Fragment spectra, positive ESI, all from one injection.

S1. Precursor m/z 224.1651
strong (>30%): 206.1544 [C13H20NO+ loss of H2O] 224.1651 [C13H22NO2+ precursor]
medium (5-30%): 164.1067 [C10H14NO+ loss of C3H8O]
weak (<5%): 150.0904 152.1071 [C9H14NO+ loss of C4H8O] 163.0993 178.1222 [C11H16NO+ loss of C2H6O]
-> The ion is C13H22NO2+. tR 8.0 min.

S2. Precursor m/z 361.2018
strong (>30%): 127.0392 [C6H7O3+] 329.1754 [C20H25O4+ loss of CH4O] 361.2015 [C21H29O5+ precursor]
medium (5-30%): 81.0703 [C6H9+] 99.0443 [C5H7O2+] 107.0856 [C8H11+] 119.0858 [C9H11+] 129.0187 [C5H5O4+] 135.0807 [C9H11O+] 159.1171 [C12H15+] 185.0807 [C9H13O4+] 264.1725 269.1538 [C18H21O2+ loss of C3H8O3] 273.1118 [C16H17O4+ loss of C5H12O] 283.1698 [C19H23O2+ loss of C2H6O3] 301.1179 311.1640 [C20H23O3+ loss of CH6O2] 343.1913 [C21H27O4+ loss of H2O]
-> The ion is C21H29O5+. tR 8.8 min.

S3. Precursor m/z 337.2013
strong (>30%): 151.0757 [C9H11O2+] 235.1333 [C14H19O3+] 337.2010 [C19H29O5+ precursor]
medium (5-30%): 97.0286 [C5H5O2+] 109.0652 [C7H9O+] 123.0806 [C8H11O+] 129.0549 [C6H9O3+] 133.1015 [C10H13+] 161.0963 [C11H13O+] 171.1171 [C13H15+] 175.1121 [C12H15O+] 189.1277 [C13H17O+] 207.1383 [C13H19O2+] 217.1228 [C14H17O2+] 259.1330 [C16H19O3+ loss of C3H10O2] 287.1639 [C18H23O3+ loss of CH6O2] 305.1745 [C18H25O4+ loss of CH4O] 319.1899 [C19H27O4+ loss of H2O]
-> The ion is C19H29O5+. tR 7.9 min.

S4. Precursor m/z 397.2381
strong (>30%): 171.1169 [C13H15+] 397.2379 [C25H33O4+ precursor]
medium (5-30%): 81.0702 [C6H9+] 95.0858 [C7H11+] 105.0701 [C8H9+] 107.0857 [C8H11+] 119.0857 [C9H11+] 121.1017 [C9H13+] 131.0856 [C10H11+] 133.1013 [C10H13+] 135.0806 [C9H11O+] 145.1016 [C11H13+] 151.0757 [C9H11O2+] 159.0810 [C11H11O+] 177.0916 [C11H13O2+] 199.1120 [C14H15O+] 217.1223 [C14H17O2+] 227.1073 [C15H15O2+]
-> The ion is C25H33O4+. tR 8.0 min.

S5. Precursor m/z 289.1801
strong (>30%): 149.0600 [C9H9O2+] 271.1694 [C18H23O2+ loss of H2O] 289.1798 [C18H25O3+ precursor]
medium (5-30%): 93.0701 [C7H9+] 109.0650 [C7H9O+] 121.1014 [C9H13+] 147.0806 [C10H11O+] 149.0963 [C10H13O+] 151.0756 [C9H11O2+] 161.1327 [C12H17+] 171.1171 [C13H15+] 177.0912 [C11H13O2+] 189.1276 [C13H17O+] 191.1069 [C12H15O2+ loss of C6H10O] 192.1146 207.1384 [C13H19O2+ loss of C5H6O] 229.1593 [C16H21O+ loss of C2H4O2] 239.1642 [C14H23O3+ loss of C4H2]
-> The ion is C18H25O3+. tR 9.0 min.

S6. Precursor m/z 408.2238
strong (>30%): 187.0969 [C9H15O4+]
medium (5-30%): 111.0443 [C6H7O2+] 115.0756 [C6H11O2+] 129.0549 [C6H9O3+] 143.0706 [C7H11O3+] 155.0706 [C8H11O3+] 161.0813 [C7H13O4+] 249.1336 [C11H21O6+]
weak (<5%): 83.0495 [C5H7O+] 217.1074 [C10H17O5+]
-> Ion C18H34NO9+, likely [M+NH4]+ of C18H30O9; structure open. Likely class: Carboxylic acids and derivatives. tR 8.5 min.
Chance of each structure for C18H30O9 [M+NH4]+: 0.16 COC(=O)CCCCC(=O)OCCOCCOC(=O)CCCCC(=O)OC (in silico); 0.05 CCCC(C(=O)OC)C(=O)OCCOCCOC(=O)C(CCC)C(=O)OC; 0.05 COC(=O)C(C(=O)OCCOCCOC(=O)C(C(=O)OC)C(C)C)C(C)C; 0.74 other

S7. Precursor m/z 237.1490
strong (>30%): 149.1327 [C11H17+ loss of C3H4O3] 177.1276 [C12H17O+ loss of C2H4O2] 179.1069 [C11H15O2+ loss of C3H6O] 195.1382 [C12H19O2+ loss of C2H2O] 237.1488 [C14H21O3+ precursor]
medium (5-30%): 83.0493 [C5H7O+] 83.0858 [C6H11+] 95.0857 [C7H11+] 107.0857 [C8H11+] 109.1013 [C8H13+] 111.0442 [C6H7O2+] 121.1013 [C9H13+] 133.1013 [C10H13+] 137.0963 [C9H13O+] 159.1171 [C12H15+ loss of C2H6O3] 161.0964 [C11H13O+ loss of C3H8O2] 177.0916 [C11H13O2+ loss of C3H8O] 219.1384 [C14H19O2+ loss of H2O]
-> Ion C14H21O3+, likely [M+H]+ of C14H20O3; structure open. tR 8.3 min.

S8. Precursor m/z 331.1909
strong (>30%): 107.0857 [C8H11+] 121.1015 [C9H13+] 151.0757 [C9H11O2+] 313.1800 [C20H25O3+ loss of H2O] 331.1905 [C20H27O4+ precursor]
medium (5-30%): 81.0702 [C6H9+] 93.0701 [C7H9+] 95.0857 [C7H11+] 105.0701 [C8H9+] 109.1016 [C8H13+] 119.0859 [C9H11+] 133.1015 [C10H13+] 171.1176 [C13H15+] 211.1126 [C15H15O+] 229.1219 [C15H17O2+] 233.1177 [C14H17O3+ loss of C6H10O] 285.1851 [C19H25O2+ loss of CH2O2] 295.1700 [C20H23O2+ loss of 2 H2O]
-> The ion is C20H27O4+. tR 8.9 min.

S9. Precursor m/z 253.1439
strong (>30%): 95.0857 [C7H11+] 97.0286 [C5H5O2+] 99.0443 [C5H7O2+] 105.0702 [C8H9+] 107.0857 [C8H11+] 111.0443 [C6H7O2+] 119.0857 [C9H11+] 123.0806 [C8H11O+] 133.1014 [C10H13+] 147.1171 [C11H15+] 151.0756 [C9H11O2+] 161.0965 [C11H13O+ loss of C3H8O3] 175.1123 [C12H15O+ loss of C2H6O3] 193.0863 [C11H13O3+ loss of C3H8O] 193.1227 [C12H17O2+ loss of C2H4O2] 221.1177 [C13H17O3+ loss of CH4O] 235.1321 253.1442 [C14H21O4+ precursor]
-> The ion is C14H21O4+. tR 8.0 min.

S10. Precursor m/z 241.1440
strong (>30%): 135.1170 [C10H15+] 163.1121 [C11H15O+ loss of C2H6O3] 227.1283 [C12H19O4+ loss of CH2]
medium (5-30%): 79.0545 [C6H7+] 81.0702 [C6H9+] 93.0701 [C7H9+] 95.0857 [C7H11+] 107.0857 [C8H11+] 119.0858 [C9H11+] 121.1014 [C9H13+] 145.1015 [C11H13+ loss of C2H8O4] 181.1226 [C11H17O2+ loss of C2H4O2] 209.1175 [C12H17O3+ loss of CH4O]
weak (<5%): 107.0494 [C7H7O+]
-> Ion C13H21O4+, likely [M+H]+ of C13H20O4; structure open. tR 8.6 min.

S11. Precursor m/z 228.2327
strong (>30%): 81.0702 [C6H9+] 95.0857 [C7H11+] 109.1015 [C8H13+] 228.2328 [C14H30NO+ precursor]
medium (5-30%): 83.0858 [C6H11+] 97.1015 [C7H13+] 111.1168 [C8H15+] 123.1170 [C9H15+] 133.1013 171.1040 175.1478
weak (<5%): 105.0700
-> The ion is C14H30NO+. tR 8.7 min.

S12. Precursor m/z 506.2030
strong (>30%): 149.0236 [C8H5O3+] 207.0656 [C11H11O4+] 265.1073 [C14H17O5+]
medium (5-30%): 189.0549 [C11H9O3+]
-> Ion C25H32NO10+, likely [M+NH4]+ of C25H28O10; structure open. Likely class: Carboxylic acids and derivatives. tR 8.3 min.
Chance of each structure for C25H28O10 [M+NH4]+: 0.06 CC(O)COC(=O)c1ccc(C(=O)OCC(C)OC(=O)c2ccc(C(=O)OCC(C)O)cc2)cc1; 0.04 CC(O)COC(=O)c1ccccc1C(=O)OCC(C)OC(=O)c1ccccc1C(=O)OCC(C)O (in silico); 0.90 other

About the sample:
Source given for the study: environmental samples
Mass spectrometer: Q Exactive
Setting: coral reef, Moorea
Extract: solid-phase extraction (PPL)
Material: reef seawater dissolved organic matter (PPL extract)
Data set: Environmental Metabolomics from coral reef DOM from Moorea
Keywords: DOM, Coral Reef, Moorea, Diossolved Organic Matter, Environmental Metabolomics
